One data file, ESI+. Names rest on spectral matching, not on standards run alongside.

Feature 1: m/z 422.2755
97.065 100 C6H9O+
99.044 69 C5H7O2+
101.060 30 C5H9O2+
109.065 25 C7H9O+
111.081 47 C7H11O+
113.060 92 C6H9O2+
115.075 27 C6H11O2+
121.065 58 C8H9O+
121.102 40 C9H13+
123.081 58 C8H11O+
127.076 31 C7H11O2+
155.018 29 C3H7O7+
169.086 36 C9H13O3+
377.264 50
Likely formula C20H36O8 ([M+NH4]+, ion C20H40NO8+). Confidence 0.92. Retention 3.2 min.

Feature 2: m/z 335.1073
91.054 4 C7H7+ benzyl/tropylium
116.071 5 C5H10NO2+
160.043 4 C6H10NO2S+
164.958 3
203.082 3 C11H11N2O2+
217.065 100 C8H13N2O3S+
220.043 19 C11H10NO2S+
222.045 3
317.096 13 C16H17N2O3S+ (H2O lost)
335.104 10 C16H19N2O4S+ precursor
Penicillin G, C16H18N2O4S, [M+H]+, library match (level 2). SMILES CC1(C)SC2C(N=C(O)Cc3ccccc3)C(=O)N2C1C(=O)O Isomers are not excluded. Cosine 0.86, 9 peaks. Retention 3.7 min.

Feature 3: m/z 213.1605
98.096 6 C6H12N+
99.092 5 C5H11N2+
138.128 15 C9H16N+ (C2H5NO2 lost)
139.076 3 C8H11O2+ (C3H10N2 lost)
139.112 3 C9H15O+ (C2H6N2O lost)
140.144 6 C9H18N+ (C2H3NO2 lost)
153.091 4 C9H13O2+ (C2H8N2 lost)
153.139 9 C9H17N2+ (C2H4O2 lost)
154.123 3 C9H16NO+ (C2H5NO lost)
167.143 3
177.092 12
195.102 7
195.139 5
213.160 100 C11H21N2O2+ precursor
Ion formula C11H21N2O2+; adduct and structure open. Confidence 0.94. Retention 4.1 min.

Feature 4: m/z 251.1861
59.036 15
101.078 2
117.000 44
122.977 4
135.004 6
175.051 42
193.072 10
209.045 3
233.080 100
Unknown. Retention 4.3 min.

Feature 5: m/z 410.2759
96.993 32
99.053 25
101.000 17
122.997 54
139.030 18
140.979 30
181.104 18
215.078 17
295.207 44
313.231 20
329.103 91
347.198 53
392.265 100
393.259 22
Unassigned. Retention 4.4 min.

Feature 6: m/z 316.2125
102.091 54 C5H12NO+
115.039 2
123.117 14 C9H15+
128.107 3 C7H14NO+
184.170 3 C11H22NO+
216.123 2
316.213 100 C16H30NO5+ precursor
Likely formula C16H29NO5 ([M+H]+, ion C16H30NO5+). Confidence 0.90. Retention 4.6 min.
Structure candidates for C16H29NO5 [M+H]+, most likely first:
- 0.11 COC(=O)CCC(=O)OCCN1C(C)(C)CC(O)CC1(C)C
- 0.03 CC1(C)CC(OC(=O)CCCC(=O)O)CC(C)(C)N1CCO (in silico)
- 0.03 COC(=O)CCC(=O)OC1CC(C)(C)N(CCO)C(C)(C)C1 (in silico)
- 0.83 something else

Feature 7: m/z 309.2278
99.080 4 C6H11O+
113.061 4
115.075 5 C6H11O2+
117.091 100 C6H13O2+
137.096 4
140.144 12
175.133 18 C9H19O3+
179.068 4
193.143 5 C9H21O4+
215.799 3
221.115 10
221.152 7
251.126 22
291.159 6
Likely formula C15H32O6 ([M+H]+, ion C15H33O6+). Confidence 0.96. Retention 4.6 min.
Structure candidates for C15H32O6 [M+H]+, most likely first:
- 0.26 PPG (5), CC(O)COC(C)COC(C)COC(C)COC(C)CO
- 0.06 OCCCOCCCOCCCOCCCOCCCO
- 0.05 CC(O)COCC(C)OC(C)COCC(C)OC(C)CO
- 0.03 COC(C)COCC(C)OCCOC(C)COCC(C)O
- 0.60 something else

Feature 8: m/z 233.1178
111.044 8 C6H7O2+
135.081 10 C9H11O+ (C5H6O2 lost)
149.060 15 C9H9O2+ (C5H8O lost)
159.081 4 C11H11O+ (C3H6O2 lost)
161.097 3
173.097 3
175.076 3
177.092 6 C11H13O2+ (C3H4O lost)
187.112 87 C13H15O+ (CH2O2 lost)
191.107 14 C12H15O2+ (C2H2O lost)
205.087 5 C12H13O3+ (C2H4 lost)
205.123 26 C13H17O2+ (CO lost)
215.107 46 C14H15O2+ (H2O lost)
233.117 100 C14H17O3+ precursor
Likely formula C14H16O3 ([M+H]+, ion C14H17O3+). Confidence 0.70. Retention 5.4 min.

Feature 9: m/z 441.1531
102.091 22
119.049 45 C8H7O+
123.042 6 C5H8NaO2+
140.144 7
181.083 3 C8H14NaO3+
195.100 5 C9H16NaO3+
235.131 6 C12H20NaO3+
237.110 3 C11H18NaO4+
255.121 4 C11H20NaO5+
305.100 25 C14H18NaO6+
309.169 6
367.209 4
423.142 22 C22H24NaO7+ (H2O lost)
441.153 100 C22H26NaO8+ precursor
Likely formula C22H26O8 ([M+Na]+, ion C22H26NaO8+). Likely class: Benzene and substituted derivatives. Confidence 0.91. Retention 5.6 min.
Structure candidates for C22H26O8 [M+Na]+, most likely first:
- 0.13 Cc1ccc(C(=O)OCC(O)C(O)C(O)C(O)COC(=O)c2ccc(C)cc2)cc1 (in silico)
- 0.03 O=C(Cc1ccccc1)OCC(O)C(O)C(O)C(O)COC(=O)Cc1ccccc1
- 0.84 something else

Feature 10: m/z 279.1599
109.101 6 C8H13+
123.081 8 C8H11O+
137.097 8 C9H13O+
149.060 40 C9H9O2+
221.153 8 C14H21O2+ (C2H2O2 lost)
261.149 13 C16H21O3+ (H2O lost)
261.185 24
279.158 100 C16H23O4+ precursor
Ion formula C16H23O4+; adduct and structure open. Confidence 1.00. Retention 6.3 min.
Structure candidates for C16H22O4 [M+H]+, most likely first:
- 0.21 Dibutyl phthalate, CCCCOC(=O)c1ccccc1C(=O)OCCCC
- 0.79 something else

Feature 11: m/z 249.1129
99.044 13 C5H7O2+
135.081 20 C9H11O+
149.060 100 C9H9O2+
175.076 65 C11H11O2+ (C3H6O2 lost)
175.112 33 C12H15O+ (C2H2O3 lost)
179.071 7 C10H11O3+ (C4H6O lost)
189.092 20 C12H13O2+ (C2H4O2 lost)
203.107 56 C13H15O2+ (CH2O2 lost)
203.143 11
221.118 29 C13H17O3+ (CO lost)
231.102 41 C14H15O3+ (H2O lost)
231.138 10
231.175 11
249.113 62 C14H17O4+ precursor
Ion formula C14H17O4+; adduct and structure open. Confidence 1.00. Retention 6.5 min.

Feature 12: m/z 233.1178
111.044 9 C6H7O2+
135.081 5 C9H11O+ (C5H6O2 lost)
149.060 14 C9H9O2+ (C5H8O lost)
159.081 12 C11H11O+ (C3H6O2 lost)
161.097 4 C11H13O+ (C3H4O2 lost)
173.096 6 C12H13O+ (C2H4O2 lost)
177.091 4 C11H13O2+ (C3H4O lost)
187.076 7 C12H11O2+ (C2H6O lost)
187.112 26 C13H15O+ (CH2O2 lost)
191.107 6 C12H15O2+ (C2H2O lost)
205.086 6 C12H13O3+ (C2H4 lost)
205.123 10 C13H17O2+ (CO lost)
215.107 71 C14H15O2+ (H2O lost)
233.118 100 C14H17O3+ precursor
Ion formula C14H17O3+; adduct and structure open. Confidence 0.99. Retention 6.6 min.

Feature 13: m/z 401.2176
101.060 16 C5H9O2+
111.044 50 C6H7O2+
129.055 53 C6H9O3+
147.066 8 C6H11O4+
183.102 38 C10H15O3+
201.113 100 C10H17O4+
255.160 8 C14H23O4+
311.150 2
329.160 2
401.219 4 C20H33O8+ precursor
Ion formula C20H33O8+; adduct and structure open. Confidence 1.00. Retention 7.3 min.

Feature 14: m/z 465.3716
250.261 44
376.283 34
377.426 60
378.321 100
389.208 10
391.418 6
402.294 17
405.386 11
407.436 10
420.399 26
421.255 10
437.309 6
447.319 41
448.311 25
Unknown. Retention 7.9 min.

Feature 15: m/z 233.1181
107.049 2 C7H7O+
135.081 17 C9H11O+ (C5H6O2 lost)
149.060 12 C9H9O2+ (C5H8O lost)
159.081 2 C11H11O+ (C3H6O2 lost)
161.096 2 C11H13O+ (C3H4O2 lost)
163.076 3 C10H11O2+ (C4H6O lost)
177.091 6 C11H13O2+ (C3H4O lost)
187.112 3 C13H15O+ (CH2O2 lost)
191.107 13 C12H15O2+ (C2H2O lost)
205.087 5 C12H13O3+ (C2H4 lost)
205.123 19 C13H17O2+ (CO lost)
215.107 1 C14H15O2+ (H2O lost)
215.144 4
233.118 100 C14H17O3+ precursor
Ion formula C14H17O3+; adduct and structure open. Confidence 0.99. Retention 8.1 min.

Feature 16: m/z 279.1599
95.085 23 C7H11+
109.101 36 C8H13+
121.102 17 C9H13+
123.117 28 C9H15+
137.097 21 C9H13O+
149.024 100 C8H5O3+
149.060 76 C9H9O2+
191.143 18 C13H19O+ (C3H4O3 lost)
205.122 26 C13H17O2+ (C3H6O2 lost)
233.117 48
233.154 17 C15H21O2+ (CH2O2 lost)
261.185 34
261.221 23
279.157 96 C16H23O4+ precursor
Likely formula C16H22O4 ([M+H]+, ion C16H23O4+). Confidence 1.00. Retention 9.1 min.
Structure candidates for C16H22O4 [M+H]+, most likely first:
- 0.14 Dibutyl phthalate, CCCCOC(=O)c1ccccc1C(=O)OCCCC
- 0.04 Octyl hydrogen phthalate, CCCCCCCCOC(=O)c1ccccc1C(=O)O
- 0.03 Diisobutyl phthalate, CC(C)COC(=O)c1ccccc1C(=O)OCC(C)C
- 0.79 something else

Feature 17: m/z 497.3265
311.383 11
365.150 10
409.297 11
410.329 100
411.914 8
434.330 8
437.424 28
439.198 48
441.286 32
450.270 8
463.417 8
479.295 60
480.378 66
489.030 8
No annotation. Retention 9.3 min.

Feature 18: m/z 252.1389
117.070 47 C9H9+
120.082 3
121.028 2
149.060 9
150.064 16
168.074 4
173.927 3
220.113 100 C16H14N+ (CH4O lost)
252.139 98 C17H18NO+ precursor
Ion formula C17H18NO+; adduct and structure open. Confidence 0.99. Retention 9.5 min.

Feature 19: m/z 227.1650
95.086 55 C7H11+
97.101 17 C7H13+
100.112 22
105.034 100 C7H5O+
107.086 19 C8H11+
109.101 69 C8H13+
121.102 26 C9H13+
123.117 28 C9H15+
135.117 31 C10H15+ (C3H8O3 lost)
149.060 41
149.133 18 C11H17+ (C2H6O3 lost)
191.180 36
199.076 23
199.112 38
Ion formula C13H23O3+; adduct and structure open. Confidence 0.99. Retention 9.7 min.

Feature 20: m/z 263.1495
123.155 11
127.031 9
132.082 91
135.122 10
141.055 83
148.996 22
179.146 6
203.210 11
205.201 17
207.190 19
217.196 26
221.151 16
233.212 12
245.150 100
No annotation. Retention 9.7 min.

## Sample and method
Organism or sample type: Homo sapiens
Instrument: LTQ Orbitrap Velos
Time: 36 h
Treatment: mock infection (no virus)
Method: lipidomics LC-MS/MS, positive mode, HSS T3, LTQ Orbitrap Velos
Material: primary lung fibroblasts
Dataset: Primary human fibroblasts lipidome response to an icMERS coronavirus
